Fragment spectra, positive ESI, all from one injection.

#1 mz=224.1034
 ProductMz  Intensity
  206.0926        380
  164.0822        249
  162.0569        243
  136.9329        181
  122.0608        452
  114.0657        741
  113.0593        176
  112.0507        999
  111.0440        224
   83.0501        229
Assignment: C10H14N3O3+; most likely C10H13N3O3 as [M+H]+. No structure assigned. RT 0.4 min.
Possible structures for C10H13N3O3 [M+H]+ (probability): CN1C(N)=NC(=O)C1Cc1ccc(CO)o1 (in silico), p=0.11; not listed, p=0.89
Assigned peaks: m/z 206.0926 C10H12N3O2+ (H2O lost); m/z 164.0822 C8H10N3O+ (C2H4O2 lost); m/z 162.0569 C9H8NO2+ (CH6N2O lost); m/z 122.0608 C7H8NO+; m/z 114.0657 C4H8N3O+; m/z 113.0593 C6H9O2+; m/z 112.0507 C4H6N3O+; m/z 111.0440 C6H7O2+; m/z 83.0501 C5H7O+

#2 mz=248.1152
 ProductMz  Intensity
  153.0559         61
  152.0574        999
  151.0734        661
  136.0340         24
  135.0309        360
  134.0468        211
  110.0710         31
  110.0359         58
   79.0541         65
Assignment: C11H14N5O2+; most likely C11H13N5O2 as [M+H]+. No structure assigned. RT 0.8 min.
Possible structures for C11H13N5O2 [M+H]+ (probability): Nc1nc2c(ncn2C2C=CC(CO)C2)c(=O)[nH]1, p=0.30; Nc1nc2nc[nH]c2c(=O)n1C1C=CC(CO)C1, p=0.05; C=C1C(CO)CC1n1cnc2c(=O)[nH]c(N)nc21, p=0.04; C=C1CC(O)CC1n1cnc2c(=O)[nH]c(N)nc21, p=0.04; not listed, p=0.57
Assigned peaks: m/z 152.0574 C5H6N5O+ (C6H8O lost); m/z 135.0309 C5H3N4O+; m/z 134.0468 C5H4N5+; m/z 110.0359 C4H4N3O+; m/z 79.0541 C6H7+

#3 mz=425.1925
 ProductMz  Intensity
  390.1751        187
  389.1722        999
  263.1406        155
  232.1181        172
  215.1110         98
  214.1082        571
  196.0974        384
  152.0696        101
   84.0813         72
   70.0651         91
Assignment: C20H29N2O8+; most likely C20H28N2O8 as [M+H]+. No structure assigned. Class: Carboxylic acids and derivatives. RT 1.2 min.
Possible structures for C20H28N2O8 [M+H]+ (probability): O=C(O)C(Cc1ccccc1)NC(=O)C1CCCN1CC(=O)C(O)C(O)C(O)CO (in silico), p=0.18; O=C(O)C(Cc1ccccc1)NC(=O)C1CCCN1CC1(O)OC(CO)C(O)C1O (in silico), p=0.06; not listed, p=0.76
Assigned peaks: m/z 389.1722 C20H25N2O6+ (2 H2O lost); m/z 263.1406 C14H19N2O3+; m/z 232.1181 C10H18NO5+; m/z 214.1082 C10H16NO4+; m/z 196.0974 C10H14NO3+; m/z 84.0813 C5H10N+; m/z 70.0651 C4H8N+

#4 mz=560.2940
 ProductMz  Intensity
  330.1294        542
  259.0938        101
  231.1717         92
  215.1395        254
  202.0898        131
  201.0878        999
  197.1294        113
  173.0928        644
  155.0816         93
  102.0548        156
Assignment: C24H42N5O10+; most likely C24H41N5O10 as [M+H]+. No structure assigned. RT 2.8 min.
Assigned peaks: m/z 259.0938 C10H15N2O6+; m/z 231.1717 C11H23N2O3+; m/z 215.1395 C10H19N2O3+; m/z 201.0878 C8H13N2O4+; m/z 197.1294 C10H17N2O2+; m/z 173.0928 C7H13N2O3+; m/z 155.0816 C7H11N2O2+; m/z 102.0548 C4H8NO2+

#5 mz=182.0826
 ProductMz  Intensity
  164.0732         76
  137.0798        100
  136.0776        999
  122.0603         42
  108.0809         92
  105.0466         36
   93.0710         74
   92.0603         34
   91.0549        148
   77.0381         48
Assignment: C9H12NO3+; most likely C9H11NO3 as [M+H]+. No structure assigned. RT 3.4 min.
Assigned peaks: m/z 136.0776 C8H10NO+ (CH2O2 lost); m/z 122.0603 C7H8NO+ (C2H4O2 lost); m/z 108.0809 C7H10N+ (C2H2O3 lost); m/z 93.0710 C7H9+ (C2H3NO3 lost); m/z 91.0549 C7H7+ (C2H5NO3 lost); m/z 77.0381 C6H5+

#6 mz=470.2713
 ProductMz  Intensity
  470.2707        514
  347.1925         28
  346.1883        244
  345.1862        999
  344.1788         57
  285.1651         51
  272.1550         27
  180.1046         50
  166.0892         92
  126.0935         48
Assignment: Ion formula C31H36NO3+; adduct and structure open. Possibly formed in the source. RT 3.9 min.
Assigned peaks: m/z 470.2707 precursor; m/z 345.1862 C24H25O2+; m/z 285.1651 C22H21+

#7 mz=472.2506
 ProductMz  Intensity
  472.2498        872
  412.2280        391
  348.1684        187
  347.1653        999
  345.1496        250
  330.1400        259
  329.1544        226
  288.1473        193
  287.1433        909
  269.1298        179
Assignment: C25H34N3O6+; most likely C25H33N3O6 as [M+H]+. No structure assigned. Class: Tetrapyrroles and derivatives. RT 4.3 min.
Assigned peaks: m/z 472.2498 precursor; m/z 412.2280 C23H30N3O4+ (C2H4O2 lost); m/z 347.1653 C23H23O3+; m/z 345.1496 C23H21O3+; m/z 329.1544 C23H21O2+; m/z 269.1298 C16H17N2O2+

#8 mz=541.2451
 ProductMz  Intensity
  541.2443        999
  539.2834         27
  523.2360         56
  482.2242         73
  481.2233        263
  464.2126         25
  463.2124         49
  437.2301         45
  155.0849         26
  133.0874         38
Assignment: C28H38NaO9+; most likely C28H38O9 as [M+Na]+. No structure assigned. RT 4.6 min.
Assigned peaks: m/z 541.2443 precursor; m/z 523.2360 C28H36NaO8+ (H2O lost); m/z 437.2301 C25H34NaO5+; m/z 133.0874 C6H13O3+

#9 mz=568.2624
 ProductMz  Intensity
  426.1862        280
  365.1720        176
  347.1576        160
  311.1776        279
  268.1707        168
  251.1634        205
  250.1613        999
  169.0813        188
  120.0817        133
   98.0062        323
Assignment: C29H38N5O5S+; most likely C29H37N5O5S as [M+H]+. No structure assigned. Class: Carboxylic acids and derivatives. RT 4.7 min.
Possible structures for C29H37N5O5S [M+H]+ (probability): CC(C)C(NC(N)=O)C(=O)NC(Cc1ccccc1)CC(O)C(Cc1ccccc1)NC(=O)OCc1cncs1 (in silico), p=0.23; not listed, p=0.77
Assigned peaks: m/z 365.1720 C22H25N2OS+; m/z 120.0817 C8H10N+; m/z 98.0062 C4H4NS+

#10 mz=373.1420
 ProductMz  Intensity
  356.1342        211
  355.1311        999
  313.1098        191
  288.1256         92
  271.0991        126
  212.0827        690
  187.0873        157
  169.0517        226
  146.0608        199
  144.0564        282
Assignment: C20H17N6O2+; most likely C20H16N6O2 as [M+H]+. No structure assigned. RT 4.8 min.
Possible structures for C20H16N6O2 [M+H]+ (probability): Cc1cc(C#N)cc(CO)c1Oc1cc(N)nc(Nc2ccc(C#N)cc2)n1 (in silico), p=0.23; not listed, p=0.77
Assigned peaks: m/z 355.1311 C20H15N6O+ (H2O lost); m/z 313.1098 C19H13N4O+ (CH4N2O lost); m/z 288.1256 C17H14N5+ (C3H3NO2 lost); m/z 271.0991 C17H11N4+; m/z 212.0827 C12H10N3O+; m/z 187.0873 C11H11N2O+; m/z 169.0517 C9H5N4+; m/z 146.0608 C9H8NO+; m/z 144.0564 C8H6N3+

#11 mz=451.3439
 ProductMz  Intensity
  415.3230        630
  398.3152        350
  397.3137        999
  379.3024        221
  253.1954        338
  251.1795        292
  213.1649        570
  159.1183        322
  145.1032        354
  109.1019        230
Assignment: Ion formula C27H47O5+; adduct and structure open. Class: Steroids and steroid derivatives. RT 5.0 min.
Assigned peaks: m/z 415.3230 C27H43O3+ (2 H2O lost); m/z 397.3137 C27H41O2+ (3 H2O lost); m/z 379.3024 C27H39O+ (H8O4 lost); m/z 213.1649 C16H21+; m/z 159.1183 C12H15+; m/z 145.1032 C11H13+; m/z 109.1019 C8H13+

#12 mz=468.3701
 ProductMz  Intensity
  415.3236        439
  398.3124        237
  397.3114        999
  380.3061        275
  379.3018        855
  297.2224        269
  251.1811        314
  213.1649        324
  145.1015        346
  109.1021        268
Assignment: C27H50NO5+; most likely C27H46O5 as [M+NH4]+. No structure assigned. Class: Steroids and steroid derivatives. RT 5.0 min.
Assigned peaks: m/z 415.3236 C27H43O3+ (2 H2O + NH3 lost); m/z 397.3114 C27H41O2+ (H9NO3 lost); m/z 379.3018 C27H39O+ (H11NO4 lost); m/z 251.1811 C19H23+; m/z 213.1649 C16H21+; m/z 145.1015 C11H13+; m/z 109.1021 C8H13+

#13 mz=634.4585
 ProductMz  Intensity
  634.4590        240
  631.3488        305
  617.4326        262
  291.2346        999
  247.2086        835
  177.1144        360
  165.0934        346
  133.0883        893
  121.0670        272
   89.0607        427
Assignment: Ion formula C33H64NO10+; adduct and structure open. RT 7.0 min.
Assigned peaks: m/z 634.4590 precursor; m/z 617.4326 C33H61O10+ (NH3 lost); m/z 291.2346 C19H31O2+; m/z 247.2086 C17H27O+; m/z 177.1144 C8H17O4+; m/z 89.0607 C4H9O2+

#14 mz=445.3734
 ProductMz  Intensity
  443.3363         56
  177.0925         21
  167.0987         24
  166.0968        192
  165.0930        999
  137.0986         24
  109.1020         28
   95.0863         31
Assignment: C29H49O3+; most likely C29H48O3 as [M+H]+. No structure assigned. Class: Prenol lipids. RT 7.3 min.
Possible structures for C29H48O3 [M+H]+ (probability): Cc1c(C)c2c(c(C)c1O)CCC(C)(CCCC(C)CCCC(C)CCCC(C)C=O)O2 (in silico), p=0.09; Cc1c(C)c2c(c(C)c1O)CCC(C)(CCCC(C)CCCC(C)CCCC1(C)CO1)O2 (in silico), p=0.04; Cc1c(C)c2c(c(C)c1O)CC(=O)C(C)(CCCC(C)CCCC(C)CCCC(C)C)O2, p=0.03; not listed, p=0.84
Assigned peaks: m/z 165.0930 C10H13O2+

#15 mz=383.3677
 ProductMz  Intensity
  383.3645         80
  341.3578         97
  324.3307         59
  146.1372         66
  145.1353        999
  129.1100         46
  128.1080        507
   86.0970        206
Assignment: C23H47N2O2+; most likely C23H46N2O2 as [M+H]+. No structure assigned. RT 7.6 min.
Possible structures for C23H46N2O2 [M+H]+ (probability): CCCCCCCCCCCCCCCC(=O)NCCCCCNC(C)=O (in silico), p=0.19; not listed, p=0.81
Assigned peaks: m/z 383.3645 precursor; m/z 145.1353 C7H17N2O+; m/z 128.1080 C7H14NO+; m/z 86.0970 C5H12N+

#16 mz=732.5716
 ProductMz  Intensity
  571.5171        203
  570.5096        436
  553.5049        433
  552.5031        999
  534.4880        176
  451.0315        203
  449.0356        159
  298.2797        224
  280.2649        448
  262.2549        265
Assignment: C40H78NO10+; most likely C40H77NO10 as [M+H]+. No structure assigned. RT 8.9 min.
Assigned peaks: m/z 570.5096 C34H68NO5+; m/z 552.5031 C34H66NO4+; m/z 534.4880 C34H64NO3+; m/z 280.2649 C18H34NO+; m/z 262.2549 C18H32N+

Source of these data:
Organism: Homo sapiens
Instrument: maXis
Preparation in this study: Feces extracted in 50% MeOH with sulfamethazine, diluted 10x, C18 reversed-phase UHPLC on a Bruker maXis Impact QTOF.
Extract: 50% methanol
Method: C18 RP-UHPLC, Bruker maXis Impact
Treatment: with buffer
Clinical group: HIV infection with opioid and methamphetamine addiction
Material: feces
Dataset: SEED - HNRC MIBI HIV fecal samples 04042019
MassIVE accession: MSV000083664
